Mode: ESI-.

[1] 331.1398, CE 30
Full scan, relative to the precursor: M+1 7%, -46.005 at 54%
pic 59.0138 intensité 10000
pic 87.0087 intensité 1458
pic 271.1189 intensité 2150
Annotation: The ion is C15H23O8-. tR 2.5 min.
Peaks: 59.0138 C2H3O2-; 87.0087 C3H3O3-; 271.1189 C13H19O6- loss of C2H4O2

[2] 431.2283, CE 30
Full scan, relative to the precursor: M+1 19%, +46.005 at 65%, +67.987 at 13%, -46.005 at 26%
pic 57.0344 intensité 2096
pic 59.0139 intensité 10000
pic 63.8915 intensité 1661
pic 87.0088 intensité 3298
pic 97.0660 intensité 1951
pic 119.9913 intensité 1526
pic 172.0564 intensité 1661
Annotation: The ion is C21H35O9-. tR 2.5 min.
Peaks: 57.0344 C3H5O-; 59.0139 C2H3O2-; 87.0088 C3H3O3-; 97.0660 C6H9O-

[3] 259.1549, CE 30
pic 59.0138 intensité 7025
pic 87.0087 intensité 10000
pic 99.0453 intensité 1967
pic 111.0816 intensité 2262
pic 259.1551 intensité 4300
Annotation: The ion is C13H23O5-. tR 2.5 min.
Peaks: 59.0138 C2H3O2-; 87.0087 C3H3O3- loss of C10H20O2; 99.0453 C5H7O2- loss of C8H16O3; 111.0816 C7H11O- loss of C6H12O4; 259.1551 C13H23O5- (precursor)

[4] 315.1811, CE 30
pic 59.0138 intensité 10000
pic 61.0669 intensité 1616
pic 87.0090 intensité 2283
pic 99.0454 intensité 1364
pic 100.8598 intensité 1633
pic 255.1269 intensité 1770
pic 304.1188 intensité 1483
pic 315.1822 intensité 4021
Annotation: The ion is C16H27O6-. tR 2.5 min.
Peaks: 59.0138 C2H3O2-; 87.0090 C3H3O3-; 99.0454 C5H7O2-; 315.1822 C16H27O6- (precursor)

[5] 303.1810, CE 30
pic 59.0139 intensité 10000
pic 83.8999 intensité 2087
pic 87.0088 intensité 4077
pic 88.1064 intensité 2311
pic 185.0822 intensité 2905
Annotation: The ion is C15H27O6-. tR 2.5 min.
Peaks: 59.0139 C2H3O2-; 87.0088 C3H3O3-; 185.0822 C9H13O4- loss of C6H14O2

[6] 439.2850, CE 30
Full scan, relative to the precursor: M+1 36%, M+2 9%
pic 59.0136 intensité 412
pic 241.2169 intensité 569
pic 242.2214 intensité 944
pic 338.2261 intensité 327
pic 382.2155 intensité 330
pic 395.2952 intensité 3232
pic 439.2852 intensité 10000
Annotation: Likely formula C28H40O4 ([M-H]-, ion C28H39O4-). tR 2.5 min.
Peaks: 59.0136 C2H3O2-; 241.2169 C15H29O2- loss of C13H10O2; 338.2261 C23H30O2-•; 382.2155 C24H30O4-•; 395.2952 C27H39O2- loss of CO2; 439.2852 C28H39O4- (precursor)

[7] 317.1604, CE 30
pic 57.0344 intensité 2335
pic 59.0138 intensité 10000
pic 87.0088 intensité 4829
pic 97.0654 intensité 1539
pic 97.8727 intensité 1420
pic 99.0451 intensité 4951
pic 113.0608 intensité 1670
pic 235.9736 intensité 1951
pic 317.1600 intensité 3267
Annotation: The ion is C15H25O7-. tR 2.5 min.
Peaks: 57.0344 C3H5O-; 59.0138 C2H3O2-; 87.0088 C3H3O3-; 97.0654 C6H9O-; 99.0451 C5H7O2-; 113.0608 C6H9O2-; 317.1600 C15H25O7- (precursor)

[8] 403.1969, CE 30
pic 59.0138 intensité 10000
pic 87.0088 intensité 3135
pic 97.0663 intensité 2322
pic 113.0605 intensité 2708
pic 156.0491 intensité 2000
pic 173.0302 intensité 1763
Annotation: The ion is C19H31O9-. tR 2.5 min.
Peaks: 59.0138 C2H3O2-; 87.0088 C3H3O3-; 97.0663 C6H9O-; 113.0605 C6H9O2-; 173.0302 C3H9O8-

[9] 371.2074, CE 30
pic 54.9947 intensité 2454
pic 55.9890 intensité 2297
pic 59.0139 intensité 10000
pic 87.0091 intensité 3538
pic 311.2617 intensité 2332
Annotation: The ion is C19H31O7-. tR 2.5 min.
Peaks: 59.0139 C2H3O2-; 87.0091 C3H3O3-

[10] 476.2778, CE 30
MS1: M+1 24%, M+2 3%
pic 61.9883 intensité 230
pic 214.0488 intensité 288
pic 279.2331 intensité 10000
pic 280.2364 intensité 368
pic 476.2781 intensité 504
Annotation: [M-H]- of LPE 18:2, C23H44NO7P (rule-based lipid annotation). The chain is known only by its carbons and double bonds. tR 2.5 min.
Peaks: 279.2331 C18H31O2- loss of C5H12NO5P; 476.2781 C23H43NO7P- (precursor)

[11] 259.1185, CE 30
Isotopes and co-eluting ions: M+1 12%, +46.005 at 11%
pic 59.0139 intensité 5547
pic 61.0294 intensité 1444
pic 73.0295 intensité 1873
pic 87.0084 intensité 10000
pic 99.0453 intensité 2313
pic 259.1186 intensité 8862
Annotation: The ion is C12H19O6-. tR 2.5 min.
Peaks: 59.0139 C2H3O2-; 61.0294 C2H5O2- loss of C10H14O4; 73.0295 C3H5O2- loss of C9H14O4; 87.0084 C3H3O3- loss of C9H16O3; 99.0453 C5H7O2- loss of C7H12O4; 259.1186 C12H19O6- (precursor)

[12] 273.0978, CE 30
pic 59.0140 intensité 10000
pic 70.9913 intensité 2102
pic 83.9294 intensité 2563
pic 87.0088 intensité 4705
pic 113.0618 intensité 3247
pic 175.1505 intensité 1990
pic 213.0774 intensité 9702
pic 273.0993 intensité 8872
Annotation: The ion is C12H17O7-. tR 2.5 min.
Peaks: 59.0140 C2H3O2-; 87.0088 C3H3O3- loss of C9H14O4; 113.0618 C6H9O2- loss of C6H8O5; 213.0774 C10H13O5- loss of C2H4O2; 273.0993 C12H17O7- (precursor)

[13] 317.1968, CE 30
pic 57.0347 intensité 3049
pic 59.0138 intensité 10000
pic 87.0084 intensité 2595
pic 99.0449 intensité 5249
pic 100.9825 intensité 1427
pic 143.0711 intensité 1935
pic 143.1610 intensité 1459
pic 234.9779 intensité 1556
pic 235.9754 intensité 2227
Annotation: The ion is C16H29O6-. tR 2.5 min.
Peaks: 57.0347 C3H5O-; 59.0138 C2H3O2-; 87.0084 C3H3O3-; 99.0449 C5H7O2-; 143.0711 C7H11O3- loss of C9H18O3

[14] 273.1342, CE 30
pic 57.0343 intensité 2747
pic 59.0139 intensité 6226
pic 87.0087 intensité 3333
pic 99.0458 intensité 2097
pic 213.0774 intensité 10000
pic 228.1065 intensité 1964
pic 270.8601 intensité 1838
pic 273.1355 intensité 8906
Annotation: The ion is C13H21O6-. tR 2.6 min.
Peaks: 57.0343 C3H5O-; 59.0139 C2H3O2-; 87.0087 C3H3O3- loss of C10H18O3; 99.0458 C5H7O2- loss of C8H14O4; 213.0774 C10H13O5- loss of C3H8O; 273.1355 C13H21O6- (precursor)

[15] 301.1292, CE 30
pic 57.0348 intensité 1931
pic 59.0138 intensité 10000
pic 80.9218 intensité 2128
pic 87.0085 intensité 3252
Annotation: The ion is C14H21O7-. tR 2.6 min.
Peaks: 57.0348 C3H5O-; 59.0138 C2H3O2-; 87.0085 C3H3O3-

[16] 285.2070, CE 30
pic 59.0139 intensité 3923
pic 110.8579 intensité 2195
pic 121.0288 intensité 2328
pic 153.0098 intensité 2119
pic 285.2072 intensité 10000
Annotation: The ion is C16H29O4-. tR 2.6 min.
Peaks: 59.0139 C2H3O2-; 121.0288 C7H5O2- loss of C9H24O2; 285.2072 C16H29O4- (precursor)

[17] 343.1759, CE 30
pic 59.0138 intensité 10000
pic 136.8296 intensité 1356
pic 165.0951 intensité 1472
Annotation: The ion is C17H27O7-. tR 2.6 min.
Peaks: 59.0138 C2H3O2-

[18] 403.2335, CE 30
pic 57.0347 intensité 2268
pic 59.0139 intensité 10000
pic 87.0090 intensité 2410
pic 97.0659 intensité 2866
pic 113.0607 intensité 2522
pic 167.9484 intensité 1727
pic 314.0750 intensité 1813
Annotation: The ion is C20H35O8-. tR 2.6 min.
Peaks: 57.0347 C3H5O-; 59.0139 C2H3O2-; 87.0090 C3H3O3-; 97.0659 C6H9O-; 113.0607 C6H9O2-

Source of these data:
Species: Caenorhabditis elegans
Mass spectrometer: Thermo Orbitrap ID-X Tribrid
Sample metadata: genotype: osm-8(dr170) mutant; time: day 1 adult; material: whole worms (day 1 adults); method: negative mode lipidomics, C18; medium: NGM plates with OP50, 51 mM NaCl; sample source: C.Elegans tissue
Dataset: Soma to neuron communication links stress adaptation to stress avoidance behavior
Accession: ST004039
